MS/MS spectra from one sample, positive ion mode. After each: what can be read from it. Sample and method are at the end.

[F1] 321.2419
* 67.055 -> 24 = C5H7+
* 69.070 -> 18 = C5H9+
* 71.086 -> 40 = C5H11+
* 81.070 -> 44 = C6H9+
* 93.070 -> 19 = C7H9+
* 95.085 -> 40 = C7H11+
* 97.101 -> 33 = C7H13+
* 99.080 -> 27 = C6H11O+
* 105.070 -> 22 = C8H9+
* 107.085 -> 31 = C8H11+
* 109.065 -> 35 = C7H9O+
* 109.101 -> 24 = C8H13+
* 119.086 -> 22 = C9H11+
* 125.096 -> 27 = C8H13O+
* 133.101 -> 20 = C10H13+
* 159.116 -> 18 = C12H15+
* 165.127 -> 87 = C11H17O+
* 177.128 -> 20 = C12H17O+
* 237.149 -> 19 = C14H21O3+ (C6H12 lost)
* 261.220 -> 36 = C18H29O+ (C2H4O2 lost)
* 303.231 -> 38 = C20H31O2+ (H2O lost)
* 321.243 -> 100 = precursor
Annotation: Level 3: related to the [M+H-2H2O]+ ion of 8-hydroxy-8-(3-octyloxiran-2-yl)octanoic acid, CCCCCCCCC1OC1C(O)CCCCCCC(=O)O, with +C2H2O (+42.0106 Da). That gives C20H33O3+. The formula is firmer than the structure. Retention time: 337 s.

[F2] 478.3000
* 81.070 -> 23 = C6H9+
* 83.085 -> 11 = C6H11+
* 85.065 -> 11 = C5H9O+
* 93.070 -> 22 = C7H9+
* 95.085 -> 19 = C7H11+
* 97.065 -> 17 = C6H9O+
* 97.101 -> 71 = C7H13+
* 107.085 -> 35 = C8H11+
* 109.101 -> 17 = C8H13+
* 111.080 -> 10 = C7H11O+
* 123.080 -> 19 = C8H11O+
* 125.096 -> 100 = C8H13O+
* 135.080 -> 26 = C9H11O+
* 153.091 -> 25 = C9H13O2+
* 163.112 -> 18 = C11H15O+
* 171.101 -> 21 = C9H15O3+
* 189.112 -> 59 = C9H17O4+
* 217.143 -> 33 = C11H21O4+
* 227.127 -> 70 = C12H19O4+
* 245.138 -> 58 = C12H21O5+
* 273.169 -> 38 = C14H25O5+
* 443.263 -> 38 = C23H39O8+ (H2O + NH3 lost)
Annotation: C23H44NO9+; most likely C23H40O9 as [M+NH4]+. No structure assigned. Retention time: 329 s.

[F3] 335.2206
* 71.086 -> 6 = C5H11+
* 81.070 -> 14 = C6H9+
* 85.065 -> 11 = C5H9O+
* 93.070 -> 18 = C7H9+
* 95.085 -> 16 = C7H11+
* 99.044 -> 6 = C5H7O2+
* 107.085 -> 19 = C8H11+
* 109.065 -> 6 = C7H9O+
* 109.101 -> 7 = C8H13+
* 111.081 -> 14 = C7H11O+
* 119.086 -> 11 = C9H11+
* 121.101 -> 7 = C9H13+
* 123.081 -> 14 = C8H11O+
* 125.096 -> 20 = C8H13O+
* 133.101 -> 5 = C10H13+
* 135.080 -> 5 = C9H11O+
* 145.101 -> 7 = C11H13+
* 149.096 -> 14 = C10H13O+
* 159.117 -> 6 = C12H15+
* 163.112 -> 12 = C11H15O+
* 317.210 -> 12 = C20H29O3+ (H2O lost)
* 335.220 -> 100 = precursor
Annotation: The ion is C20H31O4+. Retention time: 315 s.

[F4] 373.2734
* 55.055 -> 52 = C4H7+
* 67.055 -> 24 = C5H7+
* 69.070 -> 26 = C5H9+
* 79.054 -> 26 = C6H7+
* 81.070 -> 56 = C6H9+
* 83.086 -> 100 = C6H11+
* 93.070 -> 35 = C7H9+
* 95.086 -> 41 = C7H11+
* 97.101 -> 54 = C7H13+
* 107.085 -> 59 = C8H11+
* 109.101 -> 14 = C8H13+
* 111.080 -> 43 = C7H11O+
* 119.085 -> 24 = C9H11+
* 123.080 -> 23 = C8H11O+
* 125.096 -> 66 = C8H13O+
* 129.091 -> 25 = C7H13O2+
* 133.101 -> 30 = C10H13+
* 145.101 -> 31 = C11H13+
* 147.117 -> 26 = C11H15+
* 175.097 -> 30
* 189.112 -> 33
* 355.264 -> 50 = C24H35O2+ (H2O lost)
Annotation: The ion is C24H37O3+. Retention time: 307 s.

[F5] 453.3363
* 67.055 -> 10 = C5H7+
* 81.070 -> 21 = C6H9+
* 83.086 -> 8 = C6H11+
* 93.070 -> 16 = C7H9+
* 95.086 -> 25 = C7H11+
* 97.101 -> 9 = C7H13+
* 99.080 -> 8 = C6H11O+
* 105.070 -> 8 = C8H9+
* 107.085 -> 34 = C8H11+
* 109.101 -> 19 = C8H13+
* 111.081 -> 10 = C7H11O+
* 119.085 -> 18 = C9H11+
* 121.101 -> 17 = C9H13+
* 123.080 -> 9 = C8H11O+
* 125.096 -> 27 = C8H13O+
* 133.101 -> 9 = C10H13+
* 145.101 -> 18 = C11H13+
* 149.096 -> 15 = C10H13O+
* 163.112 -> 15 = C11H15O+
* 299.201 -> 8 = C20H27O2+
* 435.325 -> 20 = C30H43O2+ (H2O lost)
* 453.336 -> 100 = precursor
Annotation: The ion is C30H45O3+. Retention time: 296 s.

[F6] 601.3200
* 55.055 -> 24 = C4H7+
* 59.050 -> 10 = C3H7O+
* 67.055 -> 13 = C5H7+
* 79.054 -> 11 = C6H7+
* 81.070 -> 47 = C6H9+
* 83.086 -> 22 = C6H11+
* 95.085 -> 39 = C7H11+
* 97.101 -> 76 = C7H13+
* 105.070 -> 12 = C8H9+
* 107.086 -> 35 = C8H11+
* 109.101 -> 11 = C8H13+
* 123.080 -> 87 = C8H11O+
* 125.096 -> 97 = C8H13O+
* 141.091 -> 23 = C8H13O2+
* 151.076 -> 13 = C9H11O2+
* 153.091 -> 41 = C9H13O2+
* 171.101 -> 14 = C9H15O3+
* 187.096 -> 13 = C9H15O4+
* 189.112 -> 72 = C9H17O4+
* 227.128 -> 100 = C12H19O4+
* 397.224 -> 11
* 413.217 -> 34 = C21H33O8+
Annotation: C30H49O12+; most likely C30H48O12 as [M+H]+. No structure assigned. Retention time: 328 s.

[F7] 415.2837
* 55.055 -> 21 = C4H7+
* 67.055 -> 13 = C5H7+
* 69.034 -> 6 = C4H5O+
* 69.070 -> 6 = C5H9+
* 79.054 -> 10 = C6H7+
* 81.070 -> 11 = C6H9+
* 83.086 -> 25 = C6H11+
* 93.070 -> 8 = C7H9+
* 95.085 -> 7 = C7H11+
* 97.101 -> 74 = C7H13+
* 107.085 -> 21 = C8H11+
* 119.085 -> 100 = C9H11+
* 120.089 -> 5
* 125.096 -> 90 = C8H13O+
* 135.080 -> 12 = C9H11O+
* 143.107 -> 8 = C8H15O2+
* 153.091 -> 12 = C9H13O2+
* 171.102 -> 10 = C9H15O3+
* 189.112 -> 45 = C9H17O4+
* 217.144 -> 17 = C11H21O4+
* 227.127 -> 14 = C12H19O4+
* 415.282 -> 69 = precursor
Annotation: Precursor ion composition C26H39O4+; no structure assigned. Retention time: 345 s.

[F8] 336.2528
* 71.086 -> 4 = C5H11+
* 81.070 -> 9 = C6H9+
* 93.070 -> 6 = C7H9+
* 95.049 -> 4 = C6H7O+
* 95.085 -> 9 = C7H11+
* 97.065 -> 4 = C6H9O+
* 99.044 -> 5 = C5H7O2+
* 105.070 -> 4 = C8H9+
* 107.085 -> 8 = C8H11+
* 109.065 -> 4 = C7H9O+
* 121.102 -> 5 = C9H13+
* 123.080 -> 11 = C8H11O+
* 125.096 -> 5 = C8H13O+
* 133.102 -> 4 = C10H13+
* 135.081 -> 4 = C9H11O+
* 145.102 -> 4 = C11H13+
* 147.081 -> 4 = C10H11O+
* 163.112 -> 4 = C11H15O+
* 290.211 -> 20 = C18H28NO2+ (C2H6O lost)
* 308.221 -> 9
* 319.191 -> 5
* 336.253 -> 100 = precursor
Annotation: The ion is C20H34NO3+. Retention time: 289 s.

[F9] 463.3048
* 71.049 -> 11 = C4H7O+
* 81.070 -> 14 = C6H9+
* 93.070 -> 15 = C7H9+
* 95.086 -> 31 = C7H11+
* 97.065 -> 9 = C6H9O+
* 99.044 -> 10 = C5H7O2+
* 105.070 -> 10 = C8H9+
* 107.085 -> 28 = C8H11+
* 109.065 -> 14 = C7H9O+
* 109.101 -> 13 = C8H13+
* 111.081 -> 11 = C7H11O+
* 119.085 -> 12 = C9H11+
* 123.080 -> 12 = C8H11O+
* 125.096 -> 28 = C8H13O+
* 147.118 -> 10 = C11H15+
* 149.096 -> 22 = C10H13O+
* 153.091 -> 11 = C9H13O2+
* 163.112 -> 10 = C11H15O+
* 209.117 -> 15 = C12H17O3+
* 253.194 -> 53 = C19H25+
* 271.205 -> 100 = C19H27O+
* 289.216 -> 12 = C19H29O2+
Annotation: C27H43O6+; most likely C27H42O6 as [M+H]+. No structure assigned. Retention time: 340 s.

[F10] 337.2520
* 81.070 -> 35 = C6H9+
* 93.070 -> 35 = C7H9+
* 95.085 -> 54 = C7H11+
* 107.085 -> 42 = C8H11+
* 109.101 -> 33 = C8H13+
* 111.081 -> 28 = C7H11O+
* 119.086 -> 32 = C9H11+
* 121.101 -> 27 = C9H13+
* 135.117 -> 26 = C10H15+
* 143.085 -> 27 = C11H11+
* 145.101 -> 64 = C11H13+
* 199.148 -> 28 = C15H19+
* 209.116 -> 26
* 209.133 -> 59 = C16H17+
* 223.148 -> 32 = C17H19+
* 225.164 -> 33 = C17H21+
* 227.143 -> 52 = C16H19O+
* 237.164 -> 26 = C18H21+
* 255.176 -> 53
* 293.225 -> 27 = C22H29+ (C2H4O lost)
* 309.257 -> 49 = C23H33+ (CO lost)
* 319.243 -> 100 = C24H31+ (H2O lost)
Annotation: The ion is C24H33O+. Possibly formed in the source. Retention time: 325 s.

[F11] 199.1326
* 55.055 -> 70 = C4H7+
* 67.055 -> 40 = C5H7+
* 69.070 -> 61 = C5H9+
* 74.097 -> 94
* 79.054 -> 47 = C6H7+
* 81.070 -> 38 = C6H9+
* 83.085 -> 64 = C6H11+
* 91.054 -> 39 = C7H7+
* 93.070 -> 50 = C7H9+
* 95.049 -> 18 = C6H7O+
* 95.086 -> 17 = C7H11+
* 97.065 -> 32 = C6H9O+
* 97.101 -> 100 = C7H13+
* 107.085 -> 72 = C8H11+ (C3H8O3 lost)
* 125.096 -> 69 = C8H13O+ (C3H6O2 lost)
* 135.080 -> 29 = C9H11O+ (C2H8O2 lost)
* 135.116 -> 17 = C10H15+ (CH2O2 + H2O lost)
* 143.070 -> 38 = C7H11O3+ (C4H8 lost)
* 143.085 -> 44
* 153.091 -> 33 = C9H13O2+ (C2H6O lost)
* 157.101 -> 98
* 171.117 -> 34
Annotation: The ion is C11H19O3+. Retention time: 273 s.

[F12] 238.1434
* 67.055 -> 8 = C5H7+
* 81.070 -> 12 = C6H9+
* 93.070 -> 6 = C7H9+
* 95.049 -> 6 = C6H7O+
* 95.086 -> 15 = C7H11+
* 107.086 -> 6 = C8H11+
* 109.065 -> 12 = C7H9O+
* 109.101 -> 11 = C8H13+
* 119.086 -> 10 = C9H11+
* 121.101 -> 8 = C9H13+
* 133.101 -> 6 = C10H13+
* 137.096 -> 14 = C9H13O+
* 153.091 -> 7 = C9H13O2+ (C4H7NO lost)
* 178.123 -> 100 = C11H16NO+ (C2H4O2 lost)
* 238.144 -> 72 = precursor
Annotation: The ion is C13H20NO3+. Retention time: 283 s.

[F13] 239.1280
* 55.018 -> 4 = C3H3O+
* 55.055 -> 3 = C4H7+
* 67.055 -> 14 = C5H7+
* 81.070 -> 8 = C6H9+
* 91.054 -> 12 = C7H7+
* 93.070 -> 15 = C7H9+
* 95.049 -> 10 = C6H7O+
* 95.086 -> 30 = C7H11+
* 99.044 -> 9 = C5H7O2+
* 105.069 -> 7 = C8H9+
* 107.085 -> 4 = C8H11+
* 109.101 -> 18 = C8H13+
* 111.080 -> 4 = C7H11O+
* 119.086 -> 23 = C9H11+
* 123.080 -> 4 = C8H11O+
* 137.096 -> 41 = C9H13O+
* 141.091 -> 4 = C8H13O2+ (C5H6O2 lost)
* 153.091 -> 9 = C9H13O2+ (C4H6O2 lost)
* 165.091 -> 4 = C10H13O2+ (C3H6O2 lost)
* 193.158 -> 4
* 221.154 -> 5
* 239.127 -> 100 = precursor
Annotation: The ion is C13H19O4+. Retention time: 287 s.

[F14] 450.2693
* 55.055 -> 9 = C4H7+
* 67.055 -> 9 = C5H7+
* 81.070 -> 11 = C6H9+
* 83.086 -> 13 = C6H11+
* 93.070 -> 4 = C7H9+
* 97.101 -> 33 = C7H13+
* 99.044 -> 6 = C5H7O2+
* 107.085 -> 15 = C8H11+
* 109.065 -> 7 = C7H9O+
* 125.096 -> 67 = C8H13O+
* 135.080 -> 8 = C9H11O+
* 149.097 -> 5
* 153.091 -> 8 = C9H13O2+
* 171.102 -> 14 = C9H15O3+
* 189.112 -> 70 = C9H17O4+
* 227.128 -> 85 = C12H19O4+
* 245.138 -> 100 = C12H21O5+
* 246.141 -> 8
* 397.221 -> 14 = C21H33O7+ (2 H2O + NH3 lost)
* 415.233 -> 35 = C21H35O8+ (H2O + NH3 lost)
Annotation: Ion formula probably C21H40NO9+. Retention time: 273 s.

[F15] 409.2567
* 55.055 -> 4 = C4H7+
* 67.055 -> 4 = C5H7+
* 71.050 -> 5 = C4H7O+
* 81.070 -> 14 = C6H9+
* 93.070 -> 5 = C7H9+
* 95.086 -> 9 = C7H11+
* 97.065 -> 5 = C6H9O+
* 97.101 -> 8 = C7H13+
* 99.044 -> 9 = C5H7O2+
* 105.070 -> 9 = C8H9+
* 107.085 -> 14 = C8H11+
* 109.101 -> 4 = C8H13+
* 119.086 -> 5 = C9H11+
* 123.081 -> 8 = C8H11O+
* 125.096 -> 13 = C8H13O+
* 141.092 -> 4 = C8H13O2+
* 147.117 -> 5 = C11H15+
* 149.096 -> 8 = C10H13O+
* 165.092 -> 4
* 257.045 -> 4
* 391.252 -> 4
* 409.259 -> 100 = precursor
Annotation: Ion formula probably C23H37O6+. Another ion of the same compound would help confirm this. Retention time: 300 s.

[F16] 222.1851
* 67.054 -> 5 = C5H7+
* 69.070 -> 11 = C5H9+
* 81.070 -> 10 = C6H9+
* 93.070 -> 8 = C7H9+
* 95.049 -> 6 = C6H7O+
* 95.085 -> 12 = C7H11+
* 96.044 -> 13 = C5H6NO+
* 105.070 -> 5 = C8H9+
* 107.085 -> 8 = C8H11+
* 109.065 -> 6 = C7H9O+
* 109.101 -> 6 = C8H13+
* 121.101 -> 7 = C9H13+
* 123.080 -> 6 = C8H11O+ (C6H13N lost)
* 135.081 -> 8 = C9H11O+ (C5H13N lost)
* 149.096 -> 5 = C10H13O+ (C4H11N lost)
* 152.107 -> 19 = C9H14NO+ (C5H10 lost)
* 154.123 -> 6 = C9H16NO+ (C5H8 lost)
* 166.123 -> 100 = C10H16NO+ (C4H8 lost)
* 167.126 -> 5
* 180.139 -> 5 = C11H18NO+ (C3H6 lost)
* 194.190 -> 27 = C13H24N+ (CO lost)
* 222.185 -> 71 = precursor
Annotation: C14H24NO+; most likely C14H23NO as [M+H]+. No structure assigned. Retention time: 339 s.

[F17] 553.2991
* 55.055 -> 16 = C4H7+
* 67.055 -> 12 = C5H7+
* 79.054 -> 11 = C6H7+
* 83.086 -> 33 = C6H11+
* 93.070 -> 10 = C7H9+
* 97.101 -> 41 = C7H13+
* 107.086 -> 14 = C8H11+
* 111.080 -> 13 = C7H11O+
* 125.096 -> 50 = C8H13O+
* 139.075 -> 60 = C8H11O2+
* 153.091 -> 100 = C9H13O2+
* 157.086 -> 8 = C8H13O3+
* 171.101 -> 10 = C9H15O3+
* 175.096 -> 18 = C8H15O4+
* 189.112 -> 41 = C9H17O4+
* 213.112 -> 14 = C11H17O4+
* 227.127 -> 29 = C12H19O4+
* 291.159 -> 7 = C17H23O4+
* 365.195 -> 18 = C20H29O6+
* 379.212 -> 11 = C21H31O6+
* 383.207 -> 8 = C20H31O7+
* 553.298 -> 10 = precursor
Annotation: Ion formula probably C29H45O10+. Another ion of the same compound would help confirm this. Retention time: 323 s.

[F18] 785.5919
* 81.070 -> 9 = C6H9+
* 119.085 -> 5 = C9H11+
* 135.117 -> 5 = C10H15+
* 163.148 -> 4 = C12H19+
* 195.138 -> 4 = C12H19O2+
* 215.179 -> 11 = C16H23+
* 247.169 -> 5 = C16H23O2+
* 275.200 -> 4 = C18H27O2+
* 339.267 -> 16
* 357.279 -> 100 = C24H37O2+
* 358.282 -> 9
Annotation: The ion is C48H81O8+. Class: Steroids and steroid derivatives. Retention time: 345 s.
Ranked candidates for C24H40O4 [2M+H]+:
Deoxycholic acid, CC(CCC(=O)O)C1CCC2C3CCC4CC(O)CCC4(C)C3CC(O)C12C: 0.30
not listed: 0.70

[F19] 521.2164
* 81.070 -> 9 = C6H9+
* 93.070 -> 7 = C7H9+
* 95.085 -> 7 = C7H11+
* 97.101 -> 7 = C7H13+
* 107.085 -> 13 = C8H11+
* 109.101 -> 7 = C8H13+
* 119.085 -> 7 = C9H11+
* 123.080 -> 8 = C8H11O+
* 125.096 -> 18 = C8H13O+
* 131.085 -> 6 = C10H11+
* 137.060 -> 100 = C8H9O2+
* 138.063 -> 6
* 145.028 -> 22 = C9H5O2+
* 151.075 -> 9 = C9H11O2+
* 163.075 -> 11 = C10H11O2+
* 177.055 -> 66 = C10H9O3+
* 189.091 -> 16 = C12H13O2+
* 203.107 -> 9 = C13H15O2+
* 227.128 -> 9 = C12H19O4+
Annotation: The ion is C30H33O8+. Retention time: 335 s.

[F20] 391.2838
* 81.070 -> 17 = C6H9+
* 93.070 -> 13 = C7H9+
* 95.049 -> 12
* 95.085 -> 18 = C7H11+
* 99.044 -> 7
* 107.085 -> 17 = C8H11+
* 109.065 -> 7
* 119.086 -> 12 = C9H11+
* 121.101 -> 7 = C9H13+
* 123.080 -> 14
* 125.096 -> 14
* 133.101 -> 18 = C10H13+
* 145.101 -> 49 = C11H13+
* 147.117 -> 17 = C11H15+
* 149.132 -> 18 = C11H17+
* 161.133 -> 8 = C12H17+
* 199.148 -> 8 = C15H19+
* 309.257 -> 100 = C23H33+ (CH6O4 lost)
* 310.260 -> 11
* 337.253 -> 18 = C24H33O+ (3 H2O lost)
* 355.263 -> 49 = C24H35O2+ (2 H2O lost)
* 373.275 -> 16
Annotation: Formula C24H38O4, ion [M+H]+. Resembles 12-Ketolithocholic acid (CC(CCC(=O)O)C1CCC2C3CCC4CC(O)CCC4(C)C3CC(=O)C12C) but not peak for peak; possibly an isomer. Class: Lipids and lipid-like molecules > Steroids and steroid derivatives. Retention time: 324 s.

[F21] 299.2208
* 55.055 -> 11 = C4H7+
* 57.034 -> 12 = C3H5O+
* 67.055 -> 17 = C5H7+
* 69.070 -> 18 = C5H9+
* 71.086 -> 100 = C5H11+
* 81.070 -> 37 = C6H9+
* 83.086 -> 26 = C6H11+
* 93.070 -> 19 = C7H9+
* 95.085 -> 50 = C7H11+
* 97.101 -> 25 = C7H13+
* 99.080 -> 92 = C6H11O+
* 107.086 -> 10 = C8H11+
* 109.101 -> 40 = C8H13+
* 111.080 -> 14 = C7H11O+
* 119.085 -> 12 = C9H11+
* 123.117 -> 24 = C9H15+
* 133.101 -> 17 = C10H13+
* 147.117 -> 9 = C11H15+
* 189.164 -> 27
* 207.174 -> 10
* 243.195 -> 22 = C14H27O3+ (C3H4O lost)
* 299.224 -> 35 = precursor
Annotation: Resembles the [M+H-H2O]+ spectrum of MG 12:0 (m/z 257.2111); the precursor differs by +C2H2O. Ion formula C17H31O4+. The scaffold is a hypothesis. Retention time: 315 s.

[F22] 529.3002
* 55.055 -> 34 = C4H7+
* 67.055 -> 15 = C5H7+
* 69.070 -> 43 = C5H9+
* 79.054 -> 21 = C6H7+
* 81.070 -> 15 = C6H9+
* 83.086 -> 91 = C6H11+
* 93.070 -> 14 = C7H9+
* 97.065 -> 20 = C6H9O+
* 97.101 -> 75 = C7H13+
* 107.085 -> 30 = C8H11+
* 111.080 -> 39 = C7H11O+
* 125.060 -> 15 = C7H9O2+
* 125.096 -> 100 = C8H13O+
* 129.091 -> 20 = C7H13O2+
* 135.080 -> 15 = C9H11O+
* 143.070 -> 56 = C7H11O3+
* 161.081 -> 17 = C7H13O4+
* 171.102 -> 16 = C9H15O3+
* 175.096 -> 45 = C8H15O4+
* 189.112 -> 72 = C9H17O4+
* 227.127 -> 23 = C12H19O4+
* 529.295 -> 16 = precursor
Annotation: Ion formula probably C27H45O10+. Another ion of the same compound would help confirm this. Retention time: 305 s.

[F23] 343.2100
* 57.070 -> 84 = C4H9+
* 67.054 -> 14 = C5H7+
* 69.070 -> 42 = C5H9+
* 79.054 -> 16 = C6H7+
* 81.070 -> 11 = C6H9+
* 95.085 -> 9 = C7H11+
* 97.065 -> 21 = C6H9O+
* 107.085 -> 4 = C8H11+
* 109.101 -> 17 = C8H13+
* 115.075 -> 13 = C6H11O2+
* 125.060 -> 12 = C7H9O2+
* 125.096 -> 4 = C8H13O+
* 127.112 -> 34 = C8H15O+
* 143.070 -> 100 = C7H11O3+
* 161.081 -> 25 = C7H13O4+
* 199.096 -> 8 = C10H15O4+
* 343.213 -> 35 = precursor
Annotation: The ion is C18H31O6+. Retention time: 326 s.

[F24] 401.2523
* 55.055 -> 43 = C4H7+
* 67.055 -> 21 = C5H7+
* 69.070 -> 38 = C5H9+
* 79.054 -> 24 = C6H7+
* 81.070 -> 50 = C6H9+
* 83.086 -> 47 = C6H11+
* 93.070 -> 32 = C7H9+
* 95.086 -> 19 = C7H11+
* 97.065 -> 22 = C6H9O+
* 97.101 -> 100 = C7H13+
* 107.086 -> 37 = C8H11+
* 111.081 -> 16 = C7H11O+
* 121.101 -> 62 = C9H13+
* 125.096 -> 84 = C8H13O+
* 135.081 -> 9 = C9H11O+
* 139.112 -> 76 = C9H15O+
* 143.107 -> 11 = C8H15O2+
* 149.096 -> 11 = C10H13O+
* 175.097 -> 11 = C8H15O4+
* 189.112 -> 43 = C9H17O4+
* 203.128 -> 58 = C10H19O4+
* 401.256 -> 34 = precursor
Annotation: C21H37O7+; most likely C21H36O7 as [M+H]+. No structure assigned. Retention time: 278 s.
Ranked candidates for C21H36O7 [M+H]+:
Bonactin, CCC(O)CC1CCC(C(C)C(=O)OC(C)CC2CCC(C(C)C(=O)O)O2)O1: 0.10
not listed: 0.90

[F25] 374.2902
* 60.045 -> 100 = C2H6NO+
* 81.070 -> 6 = C6H9+
* 95.086 -> 7 = C7H11+
* 99.044 -> 5 = C5H7O2+
* 99.080 -> 9 = C6H11O+
* 107.085 -> 5 = C8H11+
* 109.065 -> 6 = C7H9O+
* 109.101 -> 6 = C8H13+
* 123.081 -> 5 = C8H11O+
* 125.096 -> 6 = C8H13O+
* 142.123 -> 9 = C8H16NO+
* 155.106 -> 12 = C9H15O2+
* 160.133 -> 16 = C8H18NO2+
* 173.117 -> 19 = C9H17O3+
* 193.122 -> 7 = C12H17O2+
* 201.148 -> 14 = C11H21O3+
* 239.163 -> 4
* 242.175 -> 5 = C13H24NO3+
* 374.289 -> 14 = precursor
Annotation: The ion is C20H40NO5+. Retention time: 274 s.

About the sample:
Species: Homo sapiens
Acquired on: Q Exactive
Study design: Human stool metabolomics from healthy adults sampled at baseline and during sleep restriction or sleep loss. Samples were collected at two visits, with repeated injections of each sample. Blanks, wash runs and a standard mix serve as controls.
Time: visit 2
Treatment: sleep restriction/sleep loss
Extract: ethanol-water (9:1)
Method: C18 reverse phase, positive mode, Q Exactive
Material: stool
Study: ONR Primary - Stool
